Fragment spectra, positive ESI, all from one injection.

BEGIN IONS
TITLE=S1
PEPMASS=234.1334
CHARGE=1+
218.1109 7
217.1068 100 C10H17O5+ (loss of NH3)
207.0317 5
199.0963 7 C10H15O4+ (loss of H2O + NH3)
189.0207 8
173.0807 56 C8H13O4+ (loss of C2H7NO)
155.0701 39 C8H11O3+ (loss of C2H9NO2)
111.0440 22 C6H7O2+
101.0596 6 C5H9O2+
100.1120 8
83.0491 6 C5H7O+
END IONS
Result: The ion is C10H20NO5+. Elutes at 8.9 min.

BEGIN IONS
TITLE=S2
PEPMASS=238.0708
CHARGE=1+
238.0705 100 precursor
221.0443 9 C11H9O5+ (loss of NH3)
210.0759 8 C10H12NO4+ (loss of CO)
193.0497 8 C10H9O4+ (loss of CH3NO)
177.8739 7
175.0393 7 C10H7O3+ (loss of CH5NO2)
163.0747 58 C10H11O2+ (loss of CHNO3)
161.1315 7
154.9672 8
126.0187 25 C5H4NO3+
123.0794 6 C8H11O+
114.9099 5
105.0335 80 C7H5O+
91.0538 8 C7H7+
89.0594 8
83.0490 31 C5H7O+
59.0491 30 C3H7O+
55.0543 6 C4H7+
END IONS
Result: Ion C11H12NO5+, likely [M+H]+ of C11H11NO5; structure open. Elutes at 9.0 min.

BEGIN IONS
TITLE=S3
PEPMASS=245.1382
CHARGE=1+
245.1373 25 precursor
227.1273 37 C12H19O4+ (loss of H2O)
191.0704 5
189.1123 10 C9H17O4+ (loss of C3H4O)
171.1014 53 C9H15O3+ (loss of C3H6O2)
143.1064 4 C8H15O2+
135.0803 15 C9H11O+
125.0959 100 C8H13O+
109.1011 5 C8H13+
107.0855 19 C8H11+
97.1011 72 C7H13+
83.0853 14 C6H11+
81.0693 6 C6H9+
79.0540 10 C6H7+
69.0697 11 C5H9+
69.0334 5 C4H5O+
67.0541 11 C5H7+
55.0544 19 C4H7+
END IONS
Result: The ion is C12H21O5+. Elutes at 9.0 min.

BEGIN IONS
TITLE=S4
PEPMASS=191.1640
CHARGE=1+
150.0268 7
149.9523 21
149.9311 7
149.0228 16
125.9641 7
108.9041 7
105.9627 59
101.0595 9 C5H9O2+ (loss of C5H14O)
73.0646 6 C4H9O+
59.0493 100 C3H7O+
57.0701 14 C4H9+
END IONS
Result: Ion C10H23O3+, likely [M+H]+ of C10H22O3; structure open. Likely class: Organooxygen compounds. Elutes at 9.1 min.
Structure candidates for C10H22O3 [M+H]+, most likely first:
1-(1-butoxypropan-2-yloxy)propan-2-ol, CCCCOCC(C)OCC(C)O 0.20
2-(2-butoxypropoxy)propan-1-ol, CCCCOC(C)COC(C)CO 0.04
other 0.76

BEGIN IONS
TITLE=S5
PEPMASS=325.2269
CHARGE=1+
325.2272 11 precursor
234.1677 7
233.1645 56 C14H21N2O+ (loss of C7H8)
91.0541 58 C7H7+ benzyl/tropylium
86.0963 100 C5H12N+
84.0807 12 C5H10N+
END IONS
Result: C21H29N2O, seen as [M]+; assigned to Denatonium, CC[N+](CC)(CC(=O)Nc1c(C)cccc1C)Cc1ccccc1. Likely class: Carboxylic acids and derivatives. Elutes at 9.1 min.
Structure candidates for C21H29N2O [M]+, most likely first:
Denatonium, CC[N+](CC)(CC(=O)Nc1c(C)cccc1C)Cc1ccccc1 0.90
other 0.10

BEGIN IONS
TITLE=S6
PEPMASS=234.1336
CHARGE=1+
218.1106 8
217.1068 100 C10H17O5+ (loss of NH3)
207.0314 5
199.0966 10 C10H15O4+ (loss of H2O + NH3)
189.0214 10
173.0807 51 C8H13O4+ (loss of C2H7NO)
155.0703 40 C8H11O3+ (loss of C2H9NO2)
111.0440 19 C6H7O2+
101.0593 6 C5H9O2+
100.1119 10
83.0489 8 C5H7O+
END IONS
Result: The ion is C10H20NO5+. Elutes at 9.1 min.

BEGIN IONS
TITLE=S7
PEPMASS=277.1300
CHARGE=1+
213.9223 10
195.9122 6
158.0528 4
157.0494 100 C7H9O4+
139.0025 5
133.0494 6 C5H9O4+
129.0182 23 C5H5O4+
115.0389 25 C5H7O3+
111.0075 5 C5H3O3+
105.0180 5 C3H5O4+
END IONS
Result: C12H20O7, seen as [M+H]+. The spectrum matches Triethyl citrate, CCOC(=O)CC(O)(CC(=O)OCC)C(=O)OCC (MSI level 2). (Organic acids and derivatives > Carboxylic acids and derivatives). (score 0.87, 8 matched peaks). Elutes at 9.2 min.

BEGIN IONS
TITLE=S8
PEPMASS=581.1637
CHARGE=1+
493.9926 6
304.6790 7
273.0750 10 C15H13O5+
216.7620 7
165.0542 11 C9H9O3+
155.1334 6
139.0389 100 C7H7O3+
123.0439 35 C7H7O2+
64.0368 6
END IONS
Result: Ion C30H29O12+, likely [M+H]+ of C30H28O12; structure open. Likely class: Flavonoids. Elutes at 9.2 min.
Structure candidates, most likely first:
Gambiriin A1, Oc1cc(O)c(CC(O)C(c2ccc(O)c(O)c2)c2c(O)cc(O)c3c2OC(c2ccc(O)c(O)c2)C(O)C3)c(O)c1 as [M+H]+ 0.25
Gambiriin A3, Oc1cc(O)c(CC(O)C(c2ccc(O)c(O)c2)c2c(O)cc3c(c2O)CC(O)C(c2ccc(O)c(O)c2)O3)c(O)c1 as [M+H]+ 0.14
epicatechin, Oc1cc(O)c2c(c1)OC(c1ccc(O)c(O)c1)C(O)C2 as [2M+H]+ 0.13
other 0.48

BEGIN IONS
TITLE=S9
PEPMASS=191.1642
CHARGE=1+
174.0546 6
150.0266 6
149.9525 19
149.9310 7
149.0229 16
125.9641 6
119.0489 5
110.0085 8
109.1010 6 C8H13+ (loss of C2H10O3)
108.9040 9
105.9628 51
105.9540 7
73.0647 7 C4H9O+
59.0494 100 C3H7O+
57.0701 16 C4H9+
END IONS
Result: Ion C10H23O3+, likely [M+H]+ of C10H22O3; structure open. Likely class: Organooxygen compounds. Elutes at 9.3 min.
Structure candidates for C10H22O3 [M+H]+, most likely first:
1-(1-butoxypropan-2-yloxy)propan-2-ol, CCCCOCC(C)OCC(C)O 0.20
2-(2-butoxypropoxy)propan-1-ol, CCCCOC(C)COC(C)CO 0.04
other 0.76

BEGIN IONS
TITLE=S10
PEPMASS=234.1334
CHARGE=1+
218.1102 7
217.1066 100 C10H17O5+ (loss of NH3)
199.0964 9 C10H15O4+ (loss of H2O + NH3)
189.0205 9
174.0844 6
173.0807 59 C8H13O4+ (loss of C2H7NO)
155.0701 46 C8H11O3+ (loss of C2H9NO2)
111.0438 22 C6H7O2+
101.0594 5 C5H9O2+
100.1119 8
83.0490 7 C5H7O+
END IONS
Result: The ion is C10H20NO5+. Elutes at 9.3 min.

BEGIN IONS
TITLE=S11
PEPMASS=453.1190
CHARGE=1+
404.0052 8
250.9752 6
203.0333 6 C11H7O4+
191.0332 100 C10H7O4+
151.0387 5 C8H7O3+
137.0232 12 C7H5O3+
123.0437 21 C7H7O2+
100.0978 6
END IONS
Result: Ion C24H21O9+, likely [M+H]+ of C24H20O9; structure open. Likely class: Flavonoids. Elutes at 9.4 min.
Structure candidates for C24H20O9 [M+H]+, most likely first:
Cinchonain-Ib, O=C1CC(c2ccc(O)c(O)c2)c2c(cc(O)c3c2OC(c2ccc(O)c(O)c2)C(O)C3)O1 0.43
cinchonain Id, O=C1CC(c2ccc(O)c(O)c2)c2c(O)cc3c(c2O1)CC(O)C(c1ccc(O)c(O)c1)O3 0.10
O=C1CC(c2ccc(O)c(O)c2)c2c(cc3c(c2O)CC(O)C(c2ccc(O)c(O)c2)O3)O1 0.07
other 0.40

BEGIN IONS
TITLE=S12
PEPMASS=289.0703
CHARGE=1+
289.0704 100 precursor
275.0503 6
274.0471 30
178.7867 5
135.0804 6
119.0855 27
107.0493 38 C7H7O+
95.0489 5 C6H7O+
69.0699 5
END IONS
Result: Ion C15H13O6+, likely [M+H]+ of C15H12O6; structure open. Likely class: Benzopyrans. Elutes at 9.4 min.

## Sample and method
Organisms in the study include: Bacteria, Fungi
MS platform: Q Exactive Plus
Sample metadata: method: reverse phase LC-MS/MS, Q Exactive Plus; extract: ethanol swab extract; material: surface swab extract (ethanol) of wetted wood coupon
Title: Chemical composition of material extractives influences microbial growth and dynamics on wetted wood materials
